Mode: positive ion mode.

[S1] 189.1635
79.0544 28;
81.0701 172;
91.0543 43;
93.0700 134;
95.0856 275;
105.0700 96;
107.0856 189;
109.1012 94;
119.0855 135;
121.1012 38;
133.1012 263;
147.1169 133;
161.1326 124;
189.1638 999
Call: Ion formula C14H21+; adduct and structure open. Estimated probability 1.00. Retention time: 345 s.
Peak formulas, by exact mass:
  79.0544 = C6H7+ (loss of C8H14)
  81.0701 = C6H9+ (loss of C8H12)
  91.0543 = C7H7+ (loss of C7H14)
  93.0700 = C7H9+ (loss of C7H12)
  95.0856 = C7H11+ (loss of C7H10)
  105.0700 = C8H9+ (loss of C6H12)
  107.0856 = C8H11+ (loss of C6H10)
  109.1012 = C8H13+ (loss of C6H8)
  119.0855 = C9H11+ (loss of C5H10)
  121.1012 = C9H13+ (loss of C5H8)
  133.1012 = C10H13+ (loss of C4H8)
  147.1169 = C11H15+ (loss of C3H6)
  161.1326 = C12H17+ (loss of C2H4)
  189.1638 = C14H21+ (precursor)

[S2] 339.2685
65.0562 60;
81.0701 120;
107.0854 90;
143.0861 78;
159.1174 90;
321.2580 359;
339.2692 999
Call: Ion formula probably C24H35O+. Estimated probability 0.59. Retention time: 363 s.
Peak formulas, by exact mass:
  81.0701 = C6H9+
  107.0854 = C8H11+
  143.0861 = C11H11+ (loss of C13H24O)
  159.1174 = C12H15+ (loss of C12H20O)
  321.2580 = C24H33+ (loss of H2O)
  339.2692 = C24H35O+ (precursor)

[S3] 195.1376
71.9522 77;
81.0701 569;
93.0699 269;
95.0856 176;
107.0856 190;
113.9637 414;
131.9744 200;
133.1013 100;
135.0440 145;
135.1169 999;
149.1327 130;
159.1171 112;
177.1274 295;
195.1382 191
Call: Ion C12H19O2+, likely [M+H]+ of C12H18O2; structure open. Class: Lactones. Estimated probability 0.96. Retention time: 344 s.
Peak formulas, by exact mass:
  81.0701 = C6H9+ (loss of C6H10O2)
  93.0699 = C7H9+ (loss of C5H10O2)
  95.0856 = C7H11+ (loss of C5H8O2)
  107.0856 = C8H11+ (loss of C4H8O2)
  133.1013 = C10H13+ (loss of C2H6O2)
  135.1169 = C10H15+ (loss of C2H4O2)
  149.1327 = C11H17+ (loss of CH2O2)
  159.1171 = C12H15+ (loss of 2 H2O)
  177.1274 = C12H17O+ (loss of H2O)
  195.1382 = C12H19O2+ (precursor)

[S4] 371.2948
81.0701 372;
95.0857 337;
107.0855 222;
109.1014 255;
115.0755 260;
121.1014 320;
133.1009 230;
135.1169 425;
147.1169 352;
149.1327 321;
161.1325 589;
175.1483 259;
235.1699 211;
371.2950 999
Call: Ion formula C25H39O2+; adduct and structure open. Class: Steroids and steroid derivatives. Estimated probability 1.00. Retention time: 361 s.
Peak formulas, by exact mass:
  81.0701 = C6H9+
  95.0857 = C7H11+
  107.0855 = C8H11+
  109.1014 = C8H13+
  115.0755 = C6H11O2+
  121.1014 = C9H13+
  133.1009 = C10H13+
  135.1169 = C10H15+
  147.1169 = C11H15+
  149.1327 = C11H17+
  161.1325 = C12H17+
  175.1483 = C13H19+ (loss of C12H20O2)
  235.1699 = C15H23O2+ (loss of C10H16)
  371.2950 = C25H39O2+ (precursor)

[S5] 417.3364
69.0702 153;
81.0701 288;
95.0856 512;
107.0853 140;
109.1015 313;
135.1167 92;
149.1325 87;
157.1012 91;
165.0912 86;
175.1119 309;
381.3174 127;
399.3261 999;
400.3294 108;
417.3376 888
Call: Ion formula C27H45O3+; adduct and structure open. Class: Steroids and steroid derivatives. Estimated probability 1.00. Retention time: 358 s.
Peak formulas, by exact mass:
  69.0702 = C5H9+
  81.0701 = C6H9+
  95.0856 = C7H11+
  107.0853 = C8H11+
  109.1015 = C8H13+
  135.1167 = C10H15+
  149.1325 = C11H17+
  157.1012 = C12H13+
  165.0912 = C10H13O2+
  175.1119 = C12H15O+
  399.3261 = C27H43O2+ (loss of H2O)
  417.3376 = C27H45O3+ (precursor)

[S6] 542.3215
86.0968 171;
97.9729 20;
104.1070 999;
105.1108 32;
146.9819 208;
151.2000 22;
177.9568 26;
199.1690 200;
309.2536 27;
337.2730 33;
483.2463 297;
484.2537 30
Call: Ion C26H50NNaO7P+, likely [M+Na]+ of C26H50NO7P; structure open. Class: Glycerophospholipids. Estimated probability 0.97. Retention time: 360 s.
Peak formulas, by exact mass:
  86.0968 = C5H12N+
  104.1070 = C5H14NO+
  146.9819 = C2H5NaO4P+
  199.1690 = C12H23O2+

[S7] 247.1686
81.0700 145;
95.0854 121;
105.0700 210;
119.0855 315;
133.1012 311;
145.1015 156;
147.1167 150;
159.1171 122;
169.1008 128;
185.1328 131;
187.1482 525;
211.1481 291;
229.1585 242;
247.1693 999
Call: Ion formula C16H23O2+; adduct and structure open. Estimated probability 1.00. Retention time: 344 s.
Peak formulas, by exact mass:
  81.0700 = C6H9+ (loss of C10H14O2)
  95.0854 = C7H11+ (loss of C9H12O2)
  105.0700 = C8H9+ (loss of C8H14O2)
  119.0855 = C9H11+ (loss of C7H12O2)
  133.1012 = C10H13+ (loss of C6H10O2)
  145.1015 = C11H13+ (loss of C5H10O2)
  147.1167 = C11H15+ (loss of C5H8O2)
  159.1171 = C12H15+ (loss of C4H8O2)
  169.1008 = C13H13+ (loss of C3H10O2)
  185.1328 = C14H17+ (loss of C2H6O2)
  187.1482 = C14H19+ (loss of C2H4O2)
  211.1481 = C16H19+ (loss of 2 H2O)
  229.1585 = C16H21O+ (loss of H2O)
  247.1693 = C16H23O2+ (precursor)

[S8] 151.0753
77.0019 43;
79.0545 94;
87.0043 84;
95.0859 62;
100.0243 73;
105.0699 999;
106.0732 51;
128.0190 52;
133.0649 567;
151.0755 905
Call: Ion C9H11O2+, likely [M+H]+ of C9H10O2; structure open. Estimated probability 0.98. Retention time: 368 s.
Possible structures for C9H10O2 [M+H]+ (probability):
  Hydrocinnamic acid, O=C(O)CCc1ccccc1: 30%
  CC(=O)c1cc(C)ccc1O: 5%
  something else: 65%
Peak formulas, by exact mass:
  79.0545 = C6H7+ (loss of C3H4O2)
  95.0859 = C7H11+ (loss of C2O2)
  105.0699 = C8H9+ (loss of CH2O2)
  133.0649 = C9H9O+ (loss of H2O)
  151.0755 = C9H11O2+ (precursor)

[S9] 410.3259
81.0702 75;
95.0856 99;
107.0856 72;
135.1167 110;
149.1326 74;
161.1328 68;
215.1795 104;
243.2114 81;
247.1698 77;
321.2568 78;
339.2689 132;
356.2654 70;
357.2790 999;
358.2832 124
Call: Neutral formula C24H40O4 ([M+NH4]+); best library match Deoxycholic acid, SMILES CC(CCC(=O)O)C1CCC2C3CCC4CC(O)CCC4(C)C3CC(O)C12C. The spectrum does not separate it from ChenoDeoxyCholic acid (CC(CCC(=O)O)C1CCC2C3C(O)CC4CC(O)CCC4(C)C3CCC12C). Class: Lipids and lipid-like molecules > Steroids and steroid derivatives. Retention time: 345 s.
Peak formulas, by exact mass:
  81.0702 = C6H9+
  95.0856 = C7H11+
  107.0856 = C8H11+
  135.1167 = C10H15+
  149.1326 = C11H17+
  161.1328 = C12H17+
  215.1795 = C16H23+ (loss of C8H21NO4)
  321.2568 = C24H33+ (loss of H11NO4)
  339.2689 = C24H35O+ (loss of H9NO3)
  357.2790 = C24H37O2+ (loss of 2 H2O + NH3)

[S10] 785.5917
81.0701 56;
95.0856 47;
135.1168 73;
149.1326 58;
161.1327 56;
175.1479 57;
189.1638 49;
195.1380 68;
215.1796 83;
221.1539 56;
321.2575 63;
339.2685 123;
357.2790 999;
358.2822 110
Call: Ion formula C48H81O8+; adduct and structure open. Class: Steroids and steroid derivatives. Estimated probability 1.00. Retention time: 345 s.
Possible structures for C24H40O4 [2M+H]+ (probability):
  Deoxycholic acid, CC(CCC(=O)O)C1CCC2C3CCC4CC(O)CCC4(C)C3CC(O)C12C: 30%
  ChenoDeoxyCholic acid, CC(CCC(=O)O)C1CCC2C3C(O)CC4CC(O)CCC4(C)C3CCC12C: 13%
  Hyodeoxycholic acid, CC(CCC(=O)O)C1CCC2C3CC(O)C4CC(O)CCC4(C)C3CCC12C: 5%
  CC(CCC(=O)O)C1CCC2C3CCC4CC(O)CCC4(C)C3C(O)CC12C: 4%
  1beta,3alpha-Dihydroxy-5beta-cholan-24-oic Acid, CC(CCC(=O)O)C1CCC2C3CCC4CC(O)CC(O)C4(C)C3CCC12C: 3%
  something else: 45%
Peak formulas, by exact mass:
  81.0701 = C6H9+
  95.0856 = C7H11+
  135.1168 = C10H15+
  149.1326 = C11H17+
  161.1327 = C12H17+
  175.1479 = C13H19+
  189.1638 = C14H21+
  195.1380 = C12H19O2+
  215.1796 = C16H23+
  221.1539 = C14H21O2+
  321.2575 = C24H33+
  339.2685 = C24H35O+
  357.2790 = C24H37O2+

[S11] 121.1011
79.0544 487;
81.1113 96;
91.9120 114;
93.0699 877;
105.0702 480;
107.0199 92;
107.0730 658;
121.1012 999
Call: Ion formula C9H13+; adduct and structure open. Estimated probability 1.00. Retention time: 347 s.
Peak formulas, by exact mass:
  79.0544 = C6H7+ (loss of C3H6)
  93.0699 = C7H9+ (loss of C2H4)
  105.0702 = C8H9+ (loss of CH4)
  121.1012 = C9H13+ (precursor)

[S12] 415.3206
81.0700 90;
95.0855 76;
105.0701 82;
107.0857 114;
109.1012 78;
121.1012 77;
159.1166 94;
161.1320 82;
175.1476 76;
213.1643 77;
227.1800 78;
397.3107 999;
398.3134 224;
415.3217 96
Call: Ion formula C27H43O3+; adduct and structure open. Class: Steroids and steroid derivatives. Estimated probability 1.00. Retention time: 350 s.
Peak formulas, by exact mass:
  81.0700 = C6H9+
  95.0855 = C7H11+
  105.0701 = C8H9+
  107.0857 = C8H11+
  109.1012 = C8H13+
  121.1012 = C9H13+
  159.1166 = C12H15+
  161.1320 = C12H17+
  175.1476 = C13H19+
  213.1643 = C16H21+
  227.1800 = C17H23+ (loss of C10H20O3)
  397.3107 = C27H41O2+ (loss of H2O)
  415.3217 = C27H43O3+ (precursor)

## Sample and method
Sample origin: Rattus norvegicus
MS platform: Q Exactive
Preparation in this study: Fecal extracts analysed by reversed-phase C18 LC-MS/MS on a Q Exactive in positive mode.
Setting: chronic disruption of rhythms
Treatment: control diet
Material: feces
Study: ONR Primary - Rat - fecal
Repository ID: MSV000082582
